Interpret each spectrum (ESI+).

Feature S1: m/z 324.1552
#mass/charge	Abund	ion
70.066	7	C4H8N+
72.081	13	C4H10N+
74.060	7	C3H8NO+
84.081	7	C5H10N+
86.097	16	C5H12N+
120.067	14
120.081	100
177.102	62	C10H13N2O+
178.106	7
205.097	7	C11H13N2O2+
207.113	25	C11H15N2O2+
221.129	11	C12H17N2O2+
249.124	8	C13H17N2O3+ (C2H5NO2 lost)
306.144	12	C15H20N3O4+ (H2O lost)
C15H22N3O5+; most likely C15H21N3O5 as [M+H]+. No structure assigned. Confidence 0.92. RT 1.0 min.
Ranked candidates for C15H21N3O5 [M+H]+: Gly-Phe-Thr, CC(O)C(NC(=O)C(Cc1ccccc1)NC(=O)CN)C(=O)O: 0.26; Phe-Gly-Thr, CC(O)C(NC(=O)CNC(=O)C(N)Cc1ccccc1)C(=O)O: 0.03; not listed: 0.71

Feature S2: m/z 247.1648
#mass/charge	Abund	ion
69.070	4	C5H9+
70.065	5	C4H8N+
74.060	6	C3H8NO+
86.097	100	C5H12N+
87.100	5
116.071	17	C5H10NO2+
134.081	56	C5H12NO3+
144.065	6	C6H10NO3+
146.060	7
188.071	24
189.074	4
201.102	4
229.155	5	C11H21N2O3+ (H2O lost)
230.104	11
C11H23N2O4+; most likely C11H22N2O4 as [M+H]+. No structure assigned. Confidence 0.98. RT 1.0 min.

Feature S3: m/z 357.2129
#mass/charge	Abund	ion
70.065	79	C4H8N+
72.081	16	C4H10N+
84.045	14	C4H6NO+
84.081	17	C5H10N+
86.097	100	C5H12N+
110.071	12	C5H8N3+
116.071	17	C5H10NO2+
129.102	35	C6H13N2O+
131.118	13	C6H15N2O+
132.102	12	C6H14NO2+
211.145	11	C11H19N2O2+
225.122	10	C11H17N2O3+
242.150	11	C11H20N3O3+
245.113	56	C10H17N2O5+
C16H29N4O5+; most likely C16H28N4O5 as [M+H]+. No structure assigned. Confidence 0.98. RT 1.0 min.

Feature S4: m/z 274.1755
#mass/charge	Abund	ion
70.065	9	C4H8N+
72.081	29	C4H10N+
84.081	6	C5H10N+
86.097	65	C5H12N+
115.087	100	C5H11N2O+
116.090	6
120.081	6
129.102	16	C6H13N2O+
132.102	49	C6H14NO2+
133.032	17
143.082	64	C6H11N2O2+
157.134	9	C8H17N2O+
203.139	19	C9H19N2O3+ (C3H5NO lost)
232.928	8
C12H24N3O4+; most likely C12H23N3O4 as [M+H]+. No structure assigned. Confidence 0.99. RT 1.0 min.

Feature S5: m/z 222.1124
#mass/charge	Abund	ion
58.066	18	C3H8N+
90.977	4
91.054	6	C7H7+ benzyl/tropylium
119.049	21	C8H7O+
120.081	100
135.044	7	C8H7O2+ (C4H9NO lost)
163.039	7	C9H7O3+ (C3H9N lost)
166.086	67	C9H12NO2+ (piece *NC(Cc1ccccc1)C(=O)O)
175.087	6
177.102	25
178.123	19	C11H16NO+ (CO2 lost)
222.113	43	C12H16NO3+ precursor
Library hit: CCC(=O)NC(Cc1ccccc1)C(=O)O; C12H15NO3; [M+H]+. RT 1.1 min.

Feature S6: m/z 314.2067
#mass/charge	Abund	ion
70.065	14	C4H8N+
72.081	34	C4H10N+
86.097	11	C5H12N+
95.060	9	C5H7N2+
105.034	9	C7H5O+
110.071	49	C5H8N3+
112.087	6	C5H10N3+
116.071	43	C5H10NO2+
149.060	55	C9H9O2+
156.077	20	C6H10N3O2+
171.149	23	C9H19N2O+
199.144	10	C10H19N2O2+
268.202	27	C14H26N3O2+ (CH2O2 lost)
314.207	100	C15H28N3O4+ precursor
C15H28N3O4+; most likely C15H27N3O4 as [M+H]+. No structure assigned. Confidence 0.76. RT 1.1 min.

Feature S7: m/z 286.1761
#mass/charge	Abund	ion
70.065	86	C4H8N+
72.081	38	C4H10N+
84.081	20	C5H10N+
86.097	58	C5H12N+
110.071	10	C5H8N3+
116.071	57	C5H10NO2+
127.087	100	C6H11N2O+
129.102	12	C6H13N2O+
136.076	16	C8H10NO+
143.118	9	C7H15N2O+
155.082	55	C7H11N2O2+
173.092	37	C7H13N2O3+
229.155	17	C11H21N2O3+ (C2H3NO lost)
286.176	11	C13H24N3O4+ precursor
C13H24N3O4+; most likely C13H23N3O4 as [M+H]+. No structure assigned. Confidence 0.96. RT 1.1 min.
Ranked candidates for C13H23N3O4 [M+H]+: Gly-Pro-Ile, CCC(C)C(NC(=O)C1CCCN1C(=O)CN)C(=O)O: 0.15; Gly-Pro-Leu, CC(C)CC(NC(=O)C1CCCN1C(=O)CN)C(=O)O: 0.10; not listed: 0.75

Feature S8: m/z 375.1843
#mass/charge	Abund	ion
70.066	23	C4H8N+
72.081	100	C4H10N+
84.044	19	C4H6NO+
84.081	20	C5H10N+
86.097	68	C5H12N+
88.039	14	C3H6NO2+
102.055	13	C4H8NO2+
132.102	26	C6H14NO2+
159.077	14	C6H11N2O3+
181.060	17	C8H9N2O3+
217.082	31	C8H13N2O5+
217.155	13	C10H21N2O3+
240.134	16	C11H18N3O3+
245.077	21	C9H13N2O6+
C15H27N4O7+; most likely C15H26N4O7 as [M+H]+. No structure assigned. Confidence 0.91. RT 1.1 min.

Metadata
Organism or sample type: Mus musculus
Acquired on: Q Exactive
Study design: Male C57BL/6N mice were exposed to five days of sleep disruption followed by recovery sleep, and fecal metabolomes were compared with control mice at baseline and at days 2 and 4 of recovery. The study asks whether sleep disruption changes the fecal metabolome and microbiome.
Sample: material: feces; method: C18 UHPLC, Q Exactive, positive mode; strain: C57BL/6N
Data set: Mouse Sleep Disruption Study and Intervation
